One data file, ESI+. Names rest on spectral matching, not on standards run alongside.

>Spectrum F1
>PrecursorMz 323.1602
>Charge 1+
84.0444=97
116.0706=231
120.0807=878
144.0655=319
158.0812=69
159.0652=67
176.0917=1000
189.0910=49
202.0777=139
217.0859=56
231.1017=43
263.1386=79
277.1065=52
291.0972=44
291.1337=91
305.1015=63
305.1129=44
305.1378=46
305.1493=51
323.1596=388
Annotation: Likely formula C16H22N2O5 ([M+H]+, ion C16H23N2O5+). Confidence 0.97. RT = 232 s.
Assigned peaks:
84.0444 = C4H6NO+
116.0706 = C5H10NO2+
120.0807 = C8H10N+
144.0655 = C6H10NO3+
158.0812 = C7H12NO3+
159.0652 = C7H11O4+
176.0917 = C7H14NO4+
189.0910 = C12H13O2+
217.0859 = C13H13O3+
231.1017 = C14H15O3+ (C2H8N2O2 lost)
263.1386 = C14H19N2O3+ (C2H4O2 lost)
277.1065 = C15H17O5+ (CH6N2 lost)
291.1337 = C15H19N2O4+ (CH4O lost)
305.1493 = C16H21N2O4+ (H2O lost)
323.1596 = C16H23N2O5+ precursor
Candidates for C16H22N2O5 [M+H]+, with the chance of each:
COC(=O)CCC(NC(=O)C(N)Cc1ccccc1)C(=O)OC: 51%
something else: 49%

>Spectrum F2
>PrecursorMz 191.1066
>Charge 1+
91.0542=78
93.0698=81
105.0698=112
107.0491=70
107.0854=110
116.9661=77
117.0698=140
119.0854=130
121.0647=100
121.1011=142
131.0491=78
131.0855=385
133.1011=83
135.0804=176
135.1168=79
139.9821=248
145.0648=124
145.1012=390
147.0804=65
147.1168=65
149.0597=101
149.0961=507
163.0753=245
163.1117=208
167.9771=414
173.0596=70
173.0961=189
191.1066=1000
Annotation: Ion formula C12H15O2+; adduct and structure open. Possibly formed in the source. Confidence 1.00. RT = 234 s.
Assigned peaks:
91.0542 = C7H7+
93.0698 = C7H9+ (C5H6O2 lost)
105.0698 = C8H9+ (C4H6O2 lost)
107.0491 = C7H7O+ (C5H8O lost)
107.0854 = C8H11+ (C4H4O2 lost)
117.0698 = C9H9+ (C3H6O2 lost)
119.0854 = C9H11+ (C3H4O2 lost)
121.0647 = C8H9O+ (C4H6O lost)
131.0491 = C9H7O+ (C3H8O lost)
131.0855 = C10H11+ (C2H4O2 lost)
133.1011 = C10H13+ (C2H2O2 lost)
135.0804 = C9H11O+ (C3H4O lost)
135.1168 = C10H15+ (C2O2 lost)
145.0648 = C10H9O+ (C2H6O lost)
145.1012 = C11H13+ (CH2O2 lost)
147.0804 = C10H11O+ (C2H4O lost)
147.1168 = C11H15+ (CO2 lost)
149.0597 = C9H9O2+ (C3H6 lost)
149.0961 = C10H13O+ (C2H2O lost)
163.0753 = C10H11O2+ (C2H4 lost)
163.1117 = C11H15O+ (CO lost)
173.0961 = C12H13O+ (H2O lost)
191.1066 = C12H15O2+ precursor

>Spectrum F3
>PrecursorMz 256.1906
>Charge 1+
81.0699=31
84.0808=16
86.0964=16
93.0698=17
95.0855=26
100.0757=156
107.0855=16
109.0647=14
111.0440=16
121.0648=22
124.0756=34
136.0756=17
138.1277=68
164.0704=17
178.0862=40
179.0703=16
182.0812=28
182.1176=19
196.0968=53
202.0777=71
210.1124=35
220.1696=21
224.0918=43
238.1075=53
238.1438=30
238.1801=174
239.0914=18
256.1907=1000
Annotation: Ion formula C14H26NO3+; adduct and structure open. Confidence 0.99. RT = 235 s.
Assigned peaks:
81.0699 = C6H9+
84.0808 = C5H10N+
86.0964 = C5H12N+
93.0698 = C7H9+
95.0855 = C7H11+
100.0757 = C5H10NO+
107.0855 = C8H11+
109.0647 = C7H9O+
111.0440 = C6H7O2+
121.0648 = C8H9O+
124.0756 = C7H10NO+
136.0756 = C8H10NO+
138.1277 = C9H16N+
182.1176 = C10H16NO2+ (C4H10O lost)
220.1696 = C14H22NO+ (2 H2O lost)
238.1801 = C14H24NO2+ (H2O lost)
256.1907 = C14H26NO3+ precursor

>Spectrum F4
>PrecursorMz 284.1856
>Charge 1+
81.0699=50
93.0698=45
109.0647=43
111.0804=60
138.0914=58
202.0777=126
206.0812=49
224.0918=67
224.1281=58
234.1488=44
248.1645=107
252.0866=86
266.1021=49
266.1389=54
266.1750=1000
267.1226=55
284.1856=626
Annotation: Ion formula C15H26NO4+; adduct and structure open. Confidence 0.95. RT = 236 s.
Assigned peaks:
81.0699 = C6H9+
93.0698 = C7H9+
109.0647 = C7H9O+
111.0804 = C7H11O+
138.0914 = C8H12NO+
224.1281 = C12H18NO3+ (C3H8O lost)
234.1488 = C14H20NO2+ (CH6O2 lost)
248.1645 = C15H22NO2+ (2 H2O lost)
266.1750 = C15H24NO3+ (H2O lost)
284.1856 = C15H26NO4+ precursor

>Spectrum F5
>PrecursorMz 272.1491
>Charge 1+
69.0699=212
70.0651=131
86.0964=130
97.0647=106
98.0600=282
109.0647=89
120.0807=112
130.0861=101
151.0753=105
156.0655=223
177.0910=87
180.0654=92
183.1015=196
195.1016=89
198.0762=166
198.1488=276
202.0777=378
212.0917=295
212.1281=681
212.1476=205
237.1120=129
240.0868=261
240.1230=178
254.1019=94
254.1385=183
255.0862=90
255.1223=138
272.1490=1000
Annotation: Ion formula C13H22NO5+; adduct and structure open. Confidence 0.99. RT = 236 s.
Assigned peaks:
69.0699 = C5H9+
70.0651 = C4H8N+
86.0964 = C5H12N+
97.0647 = C6H9O+
98.0600 = C5H8NO+
109.0647 = C7H9O+
120.0807 = C8H10N+
130.0861 = C6H12NO2+
151.0753 = C9H11O2+
156.0655 = C7H10NO3+
177.0910 = C11H13O2+ (C2H9NO3 lost)
183.1015 = C10H15O3+ (C3H7NO2 lost)
195.1016 = C11H15O3+ (C2H7NO2 lost)
198.0762 = C9H12NO4+ (C4H10O lost)
198.1488 = C11H20NO2+ (C2H2O3 lost)
212.0917 = C10H14NO4+ (C3H8O lost)
212.1281 = C11H18NO3+ (C2H4O2 lost)
237.1120 = C13H17O4+ (H2O + NH3 lost)
240.1230 = C12H18NO4+ (CH4O lost)
254.1385 = C13H20NO4+ (H2O lost)
255.1223 = C13H19O5+ (NH3 lost)
272.1490 = C13H22NO5+ precursor

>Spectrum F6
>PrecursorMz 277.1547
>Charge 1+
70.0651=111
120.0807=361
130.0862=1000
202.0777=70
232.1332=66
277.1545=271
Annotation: Ion formula C15H21N2O3+; adduct and structure open. Likely class: Carboxylic acids and derivatives. Confidence 0.99. RT = 237 s.
Assigned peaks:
70.0651 = C4H8N+
120.0807 = C8H10N+
130.0862 = C6H12NO2+
232.1332 = C14H18NO2+ (CH3NO lost)
277.1545 = C15H21N2O3+ precursor

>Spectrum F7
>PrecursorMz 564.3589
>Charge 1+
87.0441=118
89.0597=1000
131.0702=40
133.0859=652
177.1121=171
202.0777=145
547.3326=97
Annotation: Tentative: dodecaethylene glycol (C24H50O13, [M+NH4]+), OCCOCCOCCOCCOCCOCCOCCOCCOCCOCCOCCOCCO, or a close isomer. RT = 240 s.
Assigned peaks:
87.0441 = C4H7O2+
89.0597 = C4H9O2+
131.0702 = C6H11O3+
133.0859 = C6H13O3+
177.1121 = C8H17O4+
547.3326 = C24H51O13+ (NH3 lost)

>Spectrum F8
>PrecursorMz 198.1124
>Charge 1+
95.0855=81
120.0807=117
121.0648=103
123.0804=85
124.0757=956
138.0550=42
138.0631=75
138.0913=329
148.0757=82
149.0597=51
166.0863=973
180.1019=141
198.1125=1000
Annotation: Ion formula C10H16NO3+; adduct and structure open. Confidence 1.00. RT = 241 s.
Assigned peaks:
95.0855 = C7H11+
120.0807 = C8H10N+ (C2H6O3 lost)
121.0648 = C8H9O+ (C2H7NO2 lost)
124.0757 = C7H10NO+ (C3H6O2 lost)
138.0550 = C7H8NO2+ (C3H8O lost)
138.0913 = C8H12NO+ (C2H4O2 lost)
148.0757 = C9H10NO+ (CH6O2 lost)
149.0597 = C9H9O2+ (CH7NO lost)
166.0863 = C9H12NO2+ (CH4O lost)
180.1019 = C10H14NO2+ (H2O lost)
198.1125 = C10H16NO3+ precursor

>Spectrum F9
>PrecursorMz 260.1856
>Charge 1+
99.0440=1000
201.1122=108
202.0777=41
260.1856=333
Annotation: Ion formula C13H26NO4+; adduct and structure open. Confidence 0.99. RT = 242 s.
Assigned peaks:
99.0440 = C5H7O2+
201.1122 = C10H17O4+ (C3H9N lost)
260.1856 = C13H26NO4+ precursor

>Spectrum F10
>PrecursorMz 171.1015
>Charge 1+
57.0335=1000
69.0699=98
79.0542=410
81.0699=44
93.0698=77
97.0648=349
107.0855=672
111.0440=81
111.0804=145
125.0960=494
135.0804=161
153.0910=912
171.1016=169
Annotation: Likely formula C9H14O3 ([M+H]+, ion C9H15O3+). Confidence 0.88. RT = 242 s.
Assigned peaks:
57.0335 = C3H5O+
69.0699 = C5H9+
79.0542 = C6H7+ (C3H8O3 lost)
81.0699 = C6H9+ (C3H6O3 lost)
93.0698 = C7H9+ (C2H6O3 lost)
97.0648 = C6H9O+ (C3H6O2 lost)
107.0855 = C8H11+ (CH2O2 + H2O lost)
111.0440 = C6H7O2+ (C3H8O lost)
111.0804 = C7H11O+ (C2H4O2 lost)
125.0960 = C8H13O+ (CH2O2 lost)
135.0804 = C9H11O+ (2 H2O lost)
153.0910 = C9H13O2+ (H2O lost)
171.1016 = C9H15O3+ precursor
Candidates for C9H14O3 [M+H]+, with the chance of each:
5-(3-oxopentyl)oxolan-2-one, CCC(=O)CCC1CCC(=O)O1: 20%
something else: 80%

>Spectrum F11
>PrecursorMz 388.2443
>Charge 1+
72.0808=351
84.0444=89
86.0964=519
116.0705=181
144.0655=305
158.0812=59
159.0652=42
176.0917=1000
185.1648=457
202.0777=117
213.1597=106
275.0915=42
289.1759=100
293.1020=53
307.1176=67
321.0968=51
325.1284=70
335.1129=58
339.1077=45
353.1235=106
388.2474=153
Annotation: Likely formula C18H33N3O6 ([M+H]+, ion C18H34N3O6+). Confidence 0.99. RT = 243 s.
Assigned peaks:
72.0808 = C4H10N+
84.0444 = C4H6NO+
86.0964 = C5H12N+
116.0705 = C5H10NO2+
144.0655 = C6H10NO3+
158.0812 = C7H12NO3+
159.0652 = C7H11O4+
176.0917 = C7H14NO4+
185.1648 = C10H21N2O+
213.1597 = C11H21N2O2+
289.1759 = C13H25N2O5+ (C5H9NO lost)
388.2474 = C18H34N3O6+ precursor

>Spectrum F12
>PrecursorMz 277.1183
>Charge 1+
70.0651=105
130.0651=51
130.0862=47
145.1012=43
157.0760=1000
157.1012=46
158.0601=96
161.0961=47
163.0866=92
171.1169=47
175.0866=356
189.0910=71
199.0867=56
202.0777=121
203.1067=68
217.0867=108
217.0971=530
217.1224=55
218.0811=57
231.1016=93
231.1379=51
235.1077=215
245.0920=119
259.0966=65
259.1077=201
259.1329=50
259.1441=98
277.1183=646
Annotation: Likely formula C14H16N2O4 ([M+H]+, ion C14H17N2O4+). Confidence 0.89. RT = 245 s.
Assigned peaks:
70.0651 = C4H8N+
130.0651 = C9H8N+
130.0862 = C6H12NO2+
145.1012 = C11H13+
157.0760 = C10H9N2+
157.1012 = C12H13+
158.0601 = C10H8NO+
161.0961 = C11H13O+
163.0866 = C9H11N2O+
171.1169 = C13H15+
175.0866 = C10H11N2O+
189.0910 = C12H13O2+ (C2H4N2O2 lost)
199.0867 = C12H11N2O+ (C2H6O3 lost)
203.1067 = C13H15O2+ (CH2N2O2 lost)
217.0867 = C13H13O3+ (CH4N2O lost)
217.0971 = C12H13N2O2+ (C2H4O2 lost)
218.0811 = C12H12NO3+ (C2H5NO lost)
235.1077 = C12H15N2O3+ (C2H2O lost)
245.0920 = C13H13N2O3+ (CH4O lost)
259.1077 = C14H15N2O3+ (H2O lost)
277.1183 = C14H17N2O4+ precursor

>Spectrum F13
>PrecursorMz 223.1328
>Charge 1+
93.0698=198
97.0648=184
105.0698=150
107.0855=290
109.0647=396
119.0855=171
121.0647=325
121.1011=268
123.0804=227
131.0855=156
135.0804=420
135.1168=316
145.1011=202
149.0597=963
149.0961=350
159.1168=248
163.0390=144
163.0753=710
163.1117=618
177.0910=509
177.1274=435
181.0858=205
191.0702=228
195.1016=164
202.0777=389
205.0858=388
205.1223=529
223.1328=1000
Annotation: Ion formula C13H19O3+; adduct and structure open. Confidence 1.00. RT = 246 s.
Assigned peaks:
93.0698 = C7H9+
97.0648 = C6H9O+
105.0698 = C8H9+
107.0855 = C8H11+
109.0647 = C7H9O+
119.0855 = C9H11+
121.0647 = C8H9O+
131.0855 = C10H11+ (C3H8O3 lost)
135.0804 = C9H11O+ (C4H8O2 lost)
135.1168 = C10H15+ (C3H4O3 lost)
145.1011 = C11H13+ (C2H6O3 lost)
149.0597 = C9H9O2+ (C4H10O lost)
149.0961 = C10H13O+ (C3H6O2 lost)
159.1168 = C12H15+ (CH2O2 + H2O lost)
163.0753 = C10H11O2+ (C3H8O lost)
163.1117 = C11H15O+ (C2H4O2 lost)
177.0910 = C11H13O2+ (C2H6O lost)
177.1274 = C12H17O+ (CH2O2 lost)
181.0858 = C10H13O3+ (C3H6 lost)
195.1016 = C11H15O3+ (C2H4 lost)
205.1223 = C13H17O2+ (H2O lost)
223.1328 = C13H19O3+ precursor

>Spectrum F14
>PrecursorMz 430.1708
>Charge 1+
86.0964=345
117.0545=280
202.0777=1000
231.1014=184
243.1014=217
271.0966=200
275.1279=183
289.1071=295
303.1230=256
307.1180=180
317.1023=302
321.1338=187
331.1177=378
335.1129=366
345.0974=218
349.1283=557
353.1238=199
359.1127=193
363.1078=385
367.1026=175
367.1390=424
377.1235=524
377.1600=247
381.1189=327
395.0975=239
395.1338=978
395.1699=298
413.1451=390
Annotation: Ion formula C19H28NO10+; adduct and structure open. Confidence 0.99. RT = 246 s.
Assigned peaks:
117.0545 = C5H9O3+
231.1014 = C14H15O3+
271.0966 = C16H15O4+
275.1279 = C16H19O4+
289.1071 = C16H17O5+
303.1230 = C17H19O5+
307.1180 = C16H19O6+
317.1023 = C17H17O6+
321.1338 = C17H21O6+
331.1177 = C18H19O6+ (CH9NO4 lost)
335.1129 = C17H19O7+ (C2H9NO3 lost)
345.0974 = C18H17O7+ (CH11NO3 lost)
349.1283 = C18H21O7+ (CH7NO3 lost)
353.1238 = C17H21O8+ (C2H7NO2 lost)
359.1127 = C19H19O7+ (H9NO3 lost)
363.1078 = C18H19O8+ (CH9NO2 lost)
367.1026 = C17H19O9+ (C2H9NO lost)
367.1390 = C18H23O8+ (CH5NO2 lost)
377.1235 = C19H21O8+ (2 H2O + NH3 lost)
381.1189 = C18H21O9+ (CH7NO lost)
395.1338 = C19H23O9+ (H2O + NH3 lost)
413.1451 = C19H25O10+ (NH3 lost)

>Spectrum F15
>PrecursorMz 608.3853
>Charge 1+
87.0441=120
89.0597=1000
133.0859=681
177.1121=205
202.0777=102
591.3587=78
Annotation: Formula C26H54O14, ion [M+NH4]+. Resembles HO-PEG13-OH (C(COCCOCCOCCOCCOCCO)OCCOCCOCCOCCOCCOCCOCCO) but not peak for peak; possibly an isomer. RT = 248 s.
Assigned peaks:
87.0441 = C4H7O2+
89.0597 = C4H9O2+
133.0859 = C6H13O3+
177.1121 = C8H17O4+

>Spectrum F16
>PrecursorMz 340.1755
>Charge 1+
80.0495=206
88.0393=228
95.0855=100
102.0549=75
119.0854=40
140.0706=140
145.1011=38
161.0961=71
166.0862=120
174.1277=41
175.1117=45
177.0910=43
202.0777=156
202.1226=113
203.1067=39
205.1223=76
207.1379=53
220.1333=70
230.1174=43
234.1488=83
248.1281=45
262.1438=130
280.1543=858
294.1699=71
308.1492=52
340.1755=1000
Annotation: Likely formula C17H25NO6 ([M+H]+, ion C17H26NO6+). Likely class: Carboxylic acids and derivatives. Confidence 0.88. RT = 248 s.
Assigned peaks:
80.0495 = C5H6N+
88.0393 = C3H6NO2+
95.0855 = C7H11+
102.0549 = C4H8NO2+
119.0854 = C9H11+
140.0706 = C7H10NO2+
145.1011 = C11H13+
161.0961 = C11H13O+
166.0862 = C9H12NO2+
174.1277 = C12H16N+
175.1117 = C12H15O+
177.0910 = C11H13O2+
202.1226 = C13H16NO+
203.1067 = C13H15O2+
205.1223 = C13H17O2+
207.1379 = C13H19O2+
220.1333 = C13H18NO2+
230.1174 = C14H16NO2+
234.1488 = C14H20NO2+
248.1281 = C14H18NO3+ (C3H8O3 lost)
262.1438 = C15H20NO3+ (C2H6O3 lost)
280.1543 = C15H22NO4+ (C2H4O2 lost)
294.1699 = C16H24NO4+ (CH2O2 lost)
308.1492 = C16H22NO5+ (CH4O lost)
340.1755 = C17H26NO6+ precursor

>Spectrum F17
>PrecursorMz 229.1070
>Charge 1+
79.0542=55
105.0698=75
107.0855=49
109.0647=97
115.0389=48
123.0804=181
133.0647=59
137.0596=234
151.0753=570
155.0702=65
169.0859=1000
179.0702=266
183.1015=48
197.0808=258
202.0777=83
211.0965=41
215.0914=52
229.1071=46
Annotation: Likely formula C11H16O5 ([M+H]+, ion C11H17O5+). Confidence 0.99. RT = 252 s.
Assigned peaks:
79.0542 = C6H7+
105.0698 = C8H9+
107.0855 = C8H11+
109.0647 = C7H9O+
115.0389 = C5H7O3+
133.0647 = C9H9O+ (C2H8O4 lost)
137.0596 = C8H9O2+ (C3H8O3 lost)
151.0753 = C9H11O2+ (C2H6O3 lost)
155.0702 = C8H11O3+ (C3H6O2 lost)
169.0859 = C9H13O3+ (C2H4O2 lost)
179.0702 = C10H11O3+ (CH6O2 lost)
183.1015 = C10H15O3+ (CH2O2 lost)
197.0808 = C10H13O4+ (CH4O lost)
211.0965 = C11H15O4+ (H2O lost)
215.0914 = C10H15O5+ (CH2 lost)
229.1071 = C11H17O5+ precursor

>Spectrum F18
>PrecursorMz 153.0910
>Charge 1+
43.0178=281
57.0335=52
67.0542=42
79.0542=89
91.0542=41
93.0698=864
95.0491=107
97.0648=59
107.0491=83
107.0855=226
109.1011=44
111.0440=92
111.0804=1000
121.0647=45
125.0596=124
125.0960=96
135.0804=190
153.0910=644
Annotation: Ion formula C9H13O2+; adduct and structure open. Confidence 1.00. RT = 252 s.
Assigned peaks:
43.0178 = C2H3O+
57.0335 = C3H5O+ (C6H8O lost)
67.0542 = C5H7+ (C4H6O2 lost)
79.0542 = C6H7+ (C3H6O2 lost)
91.0542 = C7H7+ (C2H6O2 lost)
93.0698 = C7H9+ (C2H4O2 lost)
95.0491 = C6H7O+ (C3H6O lost)
97.0648 = C6H9O+ (C3H4O lost)
107.0491 = C7H7O+ (C2H6O lost)
107.0855 = C8H11+ (CH2O2 lost)
109.1011 = C8H13+ (CO2 lost)
111.0440 = C6H7O2+ (C3H6 lost)
111.0804 = C7H11O+ (C2H2O lost)
121.0647 = C8H9O+ (CH4O lost)
125.0596 = C7H9O2+ (C2H4 lost)
125.0960 = C8H13O+ (CO lost)
135.0804 = C9H11O+ (H2O lost)
153.0910 = C9H13O2+ precursor

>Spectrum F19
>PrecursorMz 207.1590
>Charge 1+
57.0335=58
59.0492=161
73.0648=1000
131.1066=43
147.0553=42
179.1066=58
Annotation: Likely formula C10H22O4 ([M+H]+, ion C10H23O4+). Likely class: Organooxygen compounds. Confidence 0.96. RT = 255 s.
Assigned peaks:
57.0335 = C3H5O+
59.0492 = C3H7O+
73.0648 = C4H9O+
131.1066 = C7H15O2+ (C3H8O2 lost)
Candidates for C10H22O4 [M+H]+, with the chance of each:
COCC(C)OCC(C)OCC(C)O: 44%
2-[2-(2-methoxypropoxy)propoxy]propan-1-ol, COC(C)COC(C)COC(C)CO: 4%
something else: 52%

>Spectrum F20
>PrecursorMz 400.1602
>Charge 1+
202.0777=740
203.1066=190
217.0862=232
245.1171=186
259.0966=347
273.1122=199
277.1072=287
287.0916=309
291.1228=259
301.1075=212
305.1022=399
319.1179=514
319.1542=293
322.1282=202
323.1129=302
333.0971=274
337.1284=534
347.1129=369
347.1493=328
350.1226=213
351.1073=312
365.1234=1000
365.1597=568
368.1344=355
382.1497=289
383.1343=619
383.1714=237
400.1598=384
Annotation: Ion formula C18H26NO9+; adduct and structure open. Confidence 1.00. RT = 256 s.
Assigned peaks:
203.1066 = C13H15O2+
217.0862 = C13H13O3+
245.1171 = C15H17O3+
259.0966 = C15H15O4+
273.1122 = C16H17O4+
277.1072 = C15H17O5+
287.0916 = C16H15O5+
291.1228 = C16H19O5+
301.1075 = C17H17O5+ (CH9NO4 lost)
305.1022 = C16H17O6+ (C2H9NO3 lost)
319.1179 = C17H19O6+ (CH7NO3 lost)
322.1282 = C16H20NO6+ (C2H6O3 lost)
323.1129 = C16H19O7+ (C2H7NO2 lost)
333.0971 = C17H17O7+ (CH9NO2 lost)
337.1284 = C17H21O7+ (CH5NO2 lost)
347.1129 = C18H19O7+ (2 H2O + NH3 lost)
350.1226 = C17H20NO7+ (CH6O2 lost)
351.1073 = C17H19O8+ (CH7NO lost)
365.1234 = C18H21O8+ (H2O + NH3 lost)
368.1344 = C17H22NO8+ (CH4O lost)
382.1497 = C18H24NO8+ (H2O lost)
383.1343 = C18H23O9+ (NH3 lost)
400.1598 = C18H26NO9+ precursor

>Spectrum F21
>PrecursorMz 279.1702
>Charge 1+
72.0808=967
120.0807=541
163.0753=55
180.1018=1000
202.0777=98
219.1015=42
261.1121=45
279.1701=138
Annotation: Likely formula C15H22N2O3 ([M+H]+, ion C15H23N2O3+). Likely class: Carboxylic acids and derivatives. Confidence 0.96. RT = 256 s.
Assigned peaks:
72.0808 = C4H10N+
120.0807 = C8H10N+
163.0753 = C10H11O2+
180.1018 = C10H14NO2+ (C5H9NO lost)
219.1015 = C13H15O3+ (C2H8N2 lost)
279.1701 = C15H23N2O3+ precursor
Candidates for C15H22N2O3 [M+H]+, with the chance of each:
COC(=O)C(Cc1ccccc1)NC(=O)C(N)C(C)C: 52%
methyl 2-(2-aminopentanoylamino)-3-phenylpropanoate, CCCC(N)C(=O)NC(Cc1ccccc1)C(=O)OC: 8%
something else: 40%

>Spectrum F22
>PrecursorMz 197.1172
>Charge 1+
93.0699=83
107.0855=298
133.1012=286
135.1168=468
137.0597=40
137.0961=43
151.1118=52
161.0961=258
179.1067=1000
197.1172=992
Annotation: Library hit: Loliolide; C11H16O3; [M+H]+; C1(=O)C=C2C(C)(C)CC(O)CC2(C)O1. A positional isomer or stereoisomer could give the same spectrum. RT = 256 s.
Assigned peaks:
93.0699 = C7H9+
107.0855 = C8H11+ (C3H6O3 lost)
133.1012 = C10H13+ (CH2O2 + H2O lost)
135.1168 = C10H15+ (CH2O3 lost)
137.0597 = C8H9O2+ (C3H8O lost)
137.0961 = C9H13O+ (C2H4O2 lost)
151.1118 = C10H15O+ (CH2O2 lost)
161.0961 = C11H13O+ (2 H2O lost)
179.1067 = C11H15O2+ (H2O lost)
197.1172 = C11H17O3+ precursor

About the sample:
Source given for the study: environmental samples
Method: laboratory 19
Material: algae extract 15% in marine DOM
Extract: PPL solid-phase extraction
Project: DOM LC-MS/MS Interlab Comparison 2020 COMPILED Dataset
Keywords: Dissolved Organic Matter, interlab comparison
